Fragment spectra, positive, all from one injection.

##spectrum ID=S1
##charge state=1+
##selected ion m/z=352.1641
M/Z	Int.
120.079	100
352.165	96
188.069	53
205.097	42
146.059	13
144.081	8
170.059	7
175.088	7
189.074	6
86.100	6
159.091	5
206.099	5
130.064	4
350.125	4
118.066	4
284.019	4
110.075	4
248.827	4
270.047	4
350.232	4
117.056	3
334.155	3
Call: Level 3: C20H21N3O3 | [M+H]+ | H-phe-trp-oh or isomer | NC(Cc1ccccc1)C(=O)NC(Cc1c[nH]c2ccccc12)C(=O)O. Belongs to Organic acids and derivatives > Carboxylic acids and derivatives. tR 266 s.
Fragment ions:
- 352.165 C20H22N3O3+ (precursor)
- 205.097 C11H13N2O2+ (loss of C9H9NO)
- 188.069 C11H10NO2+ (loss of C9H12N2O)
- 159.091 C10H11N2+ (loss of C10H11NO3)
- 146.059 C9H8NO+
- 144.081 C10H10N+
- 130.064 C9H8N+
- 120.079 C8H10N+

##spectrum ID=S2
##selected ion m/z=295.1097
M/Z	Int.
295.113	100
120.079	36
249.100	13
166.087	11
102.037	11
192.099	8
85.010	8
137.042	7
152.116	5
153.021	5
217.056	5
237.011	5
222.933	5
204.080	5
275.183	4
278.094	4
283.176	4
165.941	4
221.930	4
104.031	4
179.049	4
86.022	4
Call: Unknown. tR 272 s.

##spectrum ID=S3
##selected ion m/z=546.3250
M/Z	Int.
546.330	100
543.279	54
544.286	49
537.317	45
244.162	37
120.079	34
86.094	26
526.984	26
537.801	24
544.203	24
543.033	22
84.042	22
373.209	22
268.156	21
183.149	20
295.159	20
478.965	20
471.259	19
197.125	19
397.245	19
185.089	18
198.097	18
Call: Unknown. tR 275 s.

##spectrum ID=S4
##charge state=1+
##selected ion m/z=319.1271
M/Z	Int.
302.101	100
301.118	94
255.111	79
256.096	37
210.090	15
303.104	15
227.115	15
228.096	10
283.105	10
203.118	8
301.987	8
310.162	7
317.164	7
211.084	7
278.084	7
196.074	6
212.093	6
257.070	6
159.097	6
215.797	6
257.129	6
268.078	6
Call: Ion C16H19N2O5+, likely [M+H]+ of C16H18N2O5; structure open. tR 284 s.
Candidates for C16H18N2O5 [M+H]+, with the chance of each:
- C=CC1=C(C)C(=O)NC1=CC1(O)NC(=O)C(CCC(=O)O)=C1C (16%)
- C=CC1=C(C)C(=O)NC1(O)C=C1NC(=O)C(CCC(=O)O)=C1C (15%)
- C=CC1=C(C)C(O)(C=C2NC(=O)C(CCC(=O)O)=C2C)NC1=O (12%)
- C=CC1=C(C)C(=CC2(O)NC(=O)C(CCC(=O)O)=C2C)NC1=O (12%)
- other (45%)
Fragment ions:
- 302.101 C16H16NO5+ (loss of NH3)
- 301.118 C16H17N2O4+ (loss of H2O)
- 283.105 C16H15N2O3+ (loss of 2 H2O)
- 256.096 C15H14NO3+ (loss of CH5NO2)
- 255.111 C15H15N2O2+ (loss of CH2O2 + H2O)
- 227.115 C14H15N2O+ (loss of C2H4O4)
- 211.084 C13H11N2O+ (loss of C3H8O4)
- 210.090 C14H12NO+ (loss of C2H7NO4)
- 203.118 C12H15N2O+ (loss of C4H4O4)
- 196.074 C13H10NO+ (loss of C3H9NO4)

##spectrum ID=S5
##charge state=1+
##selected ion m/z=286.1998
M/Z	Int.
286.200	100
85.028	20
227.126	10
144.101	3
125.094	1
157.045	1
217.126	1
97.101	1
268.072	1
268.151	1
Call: The ion is C15H28NO4+. Class: Fatty Acyls. tR 295 s.
Fragment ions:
- 286.200 C15H28NO4+ (precursor)
- 227.126 C12H19O4+ (loss of C3H9N)
- 144.101 C7H14NO2+ (loss of C8H14O2)
- 125.094 C8H13O+ (loss of C7H15NO3)
- 85.028 C4H5O2+

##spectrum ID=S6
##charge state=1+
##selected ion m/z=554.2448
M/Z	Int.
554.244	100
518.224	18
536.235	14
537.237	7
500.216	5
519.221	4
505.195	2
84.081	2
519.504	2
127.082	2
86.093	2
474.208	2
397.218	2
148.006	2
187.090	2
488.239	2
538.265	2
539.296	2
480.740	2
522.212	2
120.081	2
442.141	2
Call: Ion C30H34F2N3O5+; neutral C30H33F2N3O5, RDBE 15; structure open. tR 321 s.
Fragment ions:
- 554.244 C30H34F2N3O5+ (precursor)
- 536.235 C30H32F2N3O4+ (loss of H2O)
- 522.212 C29H30F2N3O4+ (loss of CH4O)
- 519.221 C30H32FN2O5+ (loss of H2FN)
- 518.224 C30H30F2N3O3+ (loss of 2 H2O)
- 500.216 C28H32F2NO5+ (loss of C2H2N2)
- 488.239 C30H34NO5+ (loss of F2N2)
- 442.141 C24H22F2NO5+ (loss of C6H12N2)
- 120.081 C5H11FNO+
- 84.081 C5H10N+

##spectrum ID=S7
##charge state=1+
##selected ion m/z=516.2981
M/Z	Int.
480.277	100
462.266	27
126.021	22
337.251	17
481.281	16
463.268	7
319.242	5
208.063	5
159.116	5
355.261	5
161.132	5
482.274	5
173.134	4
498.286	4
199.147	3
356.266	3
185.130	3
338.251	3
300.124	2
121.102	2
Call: Tentative: taurohyocholic acid (C26H45NO7S, [M+H]+), CC(CCC(=O)NCCS(=O)(=O)O)C1CCC2C3C(O)C(O)C4CC(O)CCC4(C)C3CCC12C, or a close isomer. Compound class: Steroids and steroid derivatives. tR 324 s.
Fragment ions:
- 498.286 C26H44NO6S+ (loss of H2O)
- 480.277 C26H42NO5S+ (loss of 2 H2O)
- 462.266 C26H40NO4S+ (loss of 3 H2O)
- 126.021 C2H8NO3S+

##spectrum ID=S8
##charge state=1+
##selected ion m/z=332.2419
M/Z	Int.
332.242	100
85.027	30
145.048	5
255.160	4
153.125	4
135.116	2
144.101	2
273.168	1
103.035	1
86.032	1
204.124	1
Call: acylcarnitine; CAR 10:0;O; C17H33NO5; [M+H]+. Only the carbons, unsaturation and extra oxygens of the chain are known. tR 325 s.
Fragment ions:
- 332.242 C17H34NO5+ (precursor)
- 273.168 C14H25O5+ (loss of C3H9N)
- 255.160 C14H23O4+ (loss of C3H11NO)
- 153.125 C10H17O+ (loss of C7H17NO4)
- 145.048 C6H9O4+ (loss of C11H25NO)
- 144.101 C7H14NO2+ (loss of C10H20O3)
- 135.116 C10H15+ (loss of C7H19NO5)
- 85.027 C4H5O2+

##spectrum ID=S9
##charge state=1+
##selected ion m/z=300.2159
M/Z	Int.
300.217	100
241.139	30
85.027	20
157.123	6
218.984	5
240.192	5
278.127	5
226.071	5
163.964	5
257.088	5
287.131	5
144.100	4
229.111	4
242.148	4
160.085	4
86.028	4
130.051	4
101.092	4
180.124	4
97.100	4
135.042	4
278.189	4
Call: Fragments are those of a acylcarnitine. Mass fits CAR 9:1, C16H29NO4, as [M+H]+. tR 327 s.
Fragment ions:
- 300.217 C16H30NO4+ (precursor)
- 240.192 C14H26NO2+ (loss of C2H4O2)
- 144.100 C7H14NO2+ (loss of C9H16O2)
- 135.042 C8H7O2+ (loss of C8H23NO2)
- 97.100 C7H13+
- 85.027 C4H5O2+

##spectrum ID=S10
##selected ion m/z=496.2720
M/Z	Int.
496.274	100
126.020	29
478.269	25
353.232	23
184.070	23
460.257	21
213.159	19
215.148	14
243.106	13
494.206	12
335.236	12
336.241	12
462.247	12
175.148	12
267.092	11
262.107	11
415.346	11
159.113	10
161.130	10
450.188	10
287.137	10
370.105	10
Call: Unassigned. tR 332 s.

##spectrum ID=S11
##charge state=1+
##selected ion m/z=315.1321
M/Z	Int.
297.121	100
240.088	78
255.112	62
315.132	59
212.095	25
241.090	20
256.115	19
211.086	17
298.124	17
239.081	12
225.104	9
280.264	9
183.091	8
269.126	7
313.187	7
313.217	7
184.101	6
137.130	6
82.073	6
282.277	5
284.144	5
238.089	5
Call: Ion C17H19N2O4+, likely [M+H]+ of C17H18N2O4; structure open. tR 335 s.
Fragment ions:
- 315.132 C17H19N2O4+ (precursor)
- 297.121 C17H17N2O3+ (loss of H2O)
- 269.126 C16H17N2O2+ (loss of CH2O2)
- 255.112 C15H15N2O2+ (loss of C2H4O2)
- 239.081 C14H11N2O2+ (loss of C3H8O2)
- 211.086 C13H11N2O+ (loss of C4H8O3)
- 183.091 C12H11N2+ (loss of C5H8O4)

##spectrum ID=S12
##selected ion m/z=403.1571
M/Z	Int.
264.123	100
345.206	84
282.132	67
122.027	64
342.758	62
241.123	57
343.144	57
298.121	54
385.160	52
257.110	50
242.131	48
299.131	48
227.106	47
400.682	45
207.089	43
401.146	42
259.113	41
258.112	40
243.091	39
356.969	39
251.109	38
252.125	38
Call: Unknown. tR 350 s.

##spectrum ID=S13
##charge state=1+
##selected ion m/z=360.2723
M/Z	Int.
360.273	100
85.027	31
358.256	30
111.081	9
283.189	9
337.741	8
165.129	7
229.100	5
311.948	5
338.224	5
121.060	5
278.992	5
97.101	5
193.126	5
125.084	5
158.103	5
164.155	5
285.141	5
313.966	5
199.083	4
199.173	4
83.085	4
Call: Level 3: CAR 12:0;O | C19H37NO5 | [M+H]+. The places of the oxygens and of any double bond are not determined. tR 351 s.
Fragment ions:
- 360.273 C19H38NO5+ (precursor)
- 283.189 C16H27O4+ (loss of C3H11NO)
- 97.101 C7H13+
- 85.027 C4H5O2+
- 83.085 C6H11+

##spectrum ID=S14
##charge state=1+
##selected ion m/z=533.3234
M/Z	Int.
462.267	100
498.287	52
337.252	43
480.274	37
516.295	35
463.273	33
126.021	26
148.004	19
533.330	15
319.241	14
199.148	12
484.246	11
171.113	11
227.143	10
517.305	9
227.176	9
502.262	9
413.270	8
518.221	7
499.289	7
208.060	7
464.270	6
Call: Level 3: C26H45NO7S | [M+NH4]+ | Taurocholic acid or isomer | CC(CCC(O)=NCCS(=O)(=O)O)C1CCC2C3C(O)CC4CC(O)CCC4(C)C3CC(O)C12C. Class: Steroids and steroid derivatives. tR 355 s.
Fragment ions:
- 516.295 C26H46NO7S+ (loss of NH3)
- 498.287 C26H44NO6S+ (loss of H2O + NH3)
- 480.274 C26H42NO5S+ (loss of 2 H2O + NH3)
- 462.267 C26H40NO4S+ (loss of H9NO3)
- 227.176 C17H23+
- 208.060 C10H10NO4+
- 199.148 C15H19+
- 126.021 C2H8NO3S+

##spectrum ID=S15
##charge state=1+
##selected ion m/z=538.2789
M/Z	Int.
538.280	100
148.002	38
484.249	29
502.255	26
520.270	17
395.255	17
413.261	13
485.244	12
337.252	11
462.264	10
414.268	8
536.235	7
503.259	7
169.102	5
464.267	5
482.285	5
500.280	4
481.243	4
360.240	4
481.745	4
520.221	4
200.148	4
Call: [M+Na]+ of C26H45NO7S. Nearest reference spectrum Taurocholic acid, CC(CCC(O)=NCCS(=O)(=O)O)C1CCC2C3C(O)CC4CC(O)CCC4(C)C3CC(O)C12C; the fit is partial, so an isomer is as likely. Could also be (((3a,7a,14a)-3,7,14-trihydroxy-24-oxocholan-24-yl)amino)ethanesulfonic acid (CC(CCC(=O)NCCS(=O)(=O)O)C1CCC2(O)C3C(O)CC4CC(O)CCC4(C)C3CCC12C). (Lipids and lipid-like molecules > Steroids and steroid derivatives). tR 357 s.
Fragment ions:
- 538.280 C26H45NNaO7S+ (precursor)
- 520.270 C26H43NNaO6S+ (loss of H2O)
- 464.267 C22H42NO7S+ (loss of C4H3Na)
- 413.261 C24H38NaO4+ (loss of C2H7NO3S)

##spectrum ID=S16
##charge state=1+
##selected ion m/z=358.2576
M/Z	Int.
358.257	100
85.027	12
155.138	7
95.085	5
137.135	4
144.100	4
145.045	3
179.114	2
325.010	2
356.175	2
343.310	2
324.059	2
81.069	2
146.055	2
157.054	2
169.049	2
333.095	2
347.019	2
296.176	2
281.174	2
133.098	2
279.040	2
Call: Fragments are those of a acylcarnitine. Mass fits CAR 12:1;O, C19H35NO5, as [M+H]+. tR 359 s.
Fragment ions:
- 358.257 C19H36NO5+ (precursor)
- 281.174 C16H25O4+ (loss of C3H11NO)
- 169.049 C8H9O4+ (loss of C11H27NO)
- 144.100 C7H14NO2+
- 95.085 C7H11+
- 85.027 C4H5O2+
- 81.069 C6H9+

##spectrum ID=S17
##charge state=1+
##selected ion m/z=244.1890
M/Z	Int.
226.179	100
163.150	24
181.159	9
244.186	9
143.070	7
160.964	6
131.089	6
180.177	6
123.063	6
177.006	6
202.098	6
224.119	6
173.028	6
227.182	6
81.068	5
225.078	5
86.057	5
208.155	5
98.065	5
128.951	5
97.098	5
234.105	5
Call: Ion C13H26NO3+, likely [M+H]+ of C13H25NO3; structure open. tR 359 s.
Candidates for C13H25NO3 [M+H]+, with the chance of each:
- N-Undecanoylglycine, CCCCCCCCCCC(=O)NCC(=O)O (32%)
- other (68%)
Fragment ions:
- 244.186 C13H26NO3+ (precursor)
- 226.179 C13H24NO2+ (loss of H2O)
- 181.159 C12H21O+ (loss of CH5NO2)
- 143.070 C7H11O3+ (loss of C6H15N)
- 81.068 C6H9+ (loss of C7H17NO3)

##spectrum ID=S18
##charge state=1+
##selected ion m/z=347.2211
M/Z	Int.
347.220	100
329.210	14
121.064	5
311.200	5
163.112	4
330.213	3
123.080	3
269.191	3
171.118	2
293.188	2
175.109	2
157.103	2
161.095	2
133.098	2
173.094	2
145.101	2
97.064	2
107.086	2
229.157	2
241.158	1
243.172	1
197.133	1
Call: Tentative: Corticosterone (C21H30O4, [M+H]+), CC12CCC(=O)C=C1CCC1C2C(O)CC2(C)C(C(=O)CO)CCC12, or a close isomer. Belongs to Lipids and lipid-like molecules / Steroids and steroid derivatives. tR 360 s.
Fragment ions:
- 347.220 C21H31O4+ (precursor)
- 329.210 C21H29O3+ (loss of H2O)
- 311.200 C21H27O2+ (loss of 2 H2O)
- 293.188 C21H25O+ (loss of 3 H2O)
- 241.158 C17H21O+ (loss of C4H10O3)
- 229.157 C16H21O+ (loss of C5H10O3)
- 175.109 C12H15O+ (loss of C9H16O3)
- 173.094 C12H13O+ (loss of C9H18O3)
- 163.112 C11H15O+ (loss of C10H16O3)
- 161.095 C11H13O+ (loss of C10H18O3)
- 145.101 C11H13+
- 123.080 C8H11O+
- 121.064 C8H9O+
- 107.086 C8H11+
- 97.064 C6H9O+

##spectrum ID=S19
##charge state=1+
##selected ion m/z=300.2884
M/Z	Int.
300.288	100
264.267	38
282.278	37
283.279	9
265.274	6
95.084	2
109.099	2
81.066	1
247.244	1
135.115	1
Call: Ion C18H38NO2+, likely [M+H]+ of C18H37NO2; structure open. tR 373 s.
Fragment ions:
- 300.288 C18H38NO2+ (precursor)
- 282.278 C18H36NO+ (loss of H2O)
- 264.267 C18H34N+ (loss of 2 H2O)
- 109.099 C8H13+ (loss of C10H25NO2)
- 95.084 C7H11+

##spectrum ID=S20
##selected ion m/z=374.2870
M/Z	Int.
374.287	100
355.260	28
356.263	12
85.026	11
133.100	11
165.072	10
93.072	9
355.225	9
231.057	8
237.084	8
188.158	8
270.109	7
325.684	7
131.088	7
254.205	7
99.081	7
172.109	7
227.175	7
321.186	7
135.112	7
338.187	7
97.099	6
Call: No annotation. tR 377 s.

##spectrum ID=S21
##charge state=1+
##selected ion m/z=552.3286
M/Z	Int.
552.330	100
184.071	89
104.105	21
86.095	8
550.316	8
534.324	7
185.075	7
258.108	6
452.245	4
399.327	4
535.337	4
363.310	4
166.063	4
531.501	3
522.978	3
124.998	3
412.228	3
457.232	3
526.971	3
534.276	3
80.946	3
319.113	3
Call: The ion is C26H51NO9P+. Class: Glycerophospholipids. tR 378 s.
Fragment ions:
- 552.330 C26H51NO9P+ (precursor)
- 184.071 C5H15NO4P+
- 104.105 C5H14NO+
- 86.095 C5H12N+

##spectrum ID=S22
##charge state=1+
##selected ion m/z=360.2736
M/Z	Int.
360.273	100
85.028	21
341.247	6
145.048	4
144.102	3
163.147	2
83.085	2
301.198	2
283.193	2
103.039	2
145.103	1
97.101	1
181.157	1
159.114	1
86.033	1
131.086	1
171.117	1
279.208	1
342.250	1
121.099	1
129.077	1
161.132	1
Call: Lipid: CAR 12:0;O (C19H37NO5, [M+H]+). tR 381 s.
Fragment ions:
- 360.273 C19H38NO5+ (precursor)
- 301.198 C16H29O5+ (loss of C3H9N)
- 181.157 C12H21O+ (loss of C7H17NO4)
- 171.117 C13H15+ (loss of C6H23NO5)
- 163.147 C12H19+ (loss of C7H19NO5)
- 159.114 C12H15+
- 145.048 C6H9O4+
- 144.102 C7H14NO2+
- 131.086 C10H11+
- 103.039 C4H7O3+
- 97.101 C7H13+
- 85.028 C4H5O2+
- 83.085 C6H11+

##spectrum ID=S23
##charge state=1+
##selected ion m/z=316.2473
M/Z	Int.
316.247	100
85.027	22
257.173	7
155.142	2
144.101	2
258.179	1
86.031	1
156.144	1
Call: Fragments are those of a acylcarnitine. Mass fits CAR 10:0, C17H33NO4, as [M+H]+. The spectrum gives chain length, not branching or attachment site. tR 383 s.
Fragment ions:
- 316.247 C17H34NO4+ (precursor)
- 257.173 C14H25O4+ (loss of C3H9N)
- 155.142 C10H19O+ (loss of C7H15NO3)
- 144.101 C7H14NO2+ (loss of C10H20O2)
- 85.027 C4H5O2+

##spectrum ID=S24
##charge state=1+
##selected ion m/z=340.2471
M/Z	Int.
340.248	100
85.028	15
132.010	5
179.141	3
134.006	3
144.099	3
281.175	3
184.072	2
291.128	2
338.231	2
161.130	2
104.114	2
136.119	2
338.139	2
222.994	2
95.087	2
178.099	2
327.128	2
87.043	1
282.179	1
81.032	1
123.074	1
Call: Fragments are those of a acylcarnitine. Mass fits CAR 12:2, C19H33NO4, as [M+H]+. tR 392 s.
Fragment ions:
- 340.248 C19H34NO4+ (precursor)
- 281.175 C16H25O4+ (loss of C3H9N)
- 179.141 C12H19O+ (loss of C7H15NO3)
- 161.130 C12H17+ (loss of C7H17NO4)
- 87.043 C4H7O2+
- 85.028 C4H5O2+
- 81.032 C5H5O+

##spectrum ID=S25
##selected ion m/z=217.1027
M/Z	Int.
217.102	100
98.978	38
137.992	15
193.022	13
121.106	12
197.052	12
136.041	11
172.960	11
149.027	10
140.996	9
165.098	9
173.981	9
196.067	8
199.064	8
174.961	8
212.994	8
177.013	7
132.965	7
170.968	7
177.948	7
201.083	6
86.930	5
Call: No confident match or formula. tR 392 s.

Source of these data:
Source: Mus musculus
MS platform: maXis
Health: autism spectrum disorder model
Data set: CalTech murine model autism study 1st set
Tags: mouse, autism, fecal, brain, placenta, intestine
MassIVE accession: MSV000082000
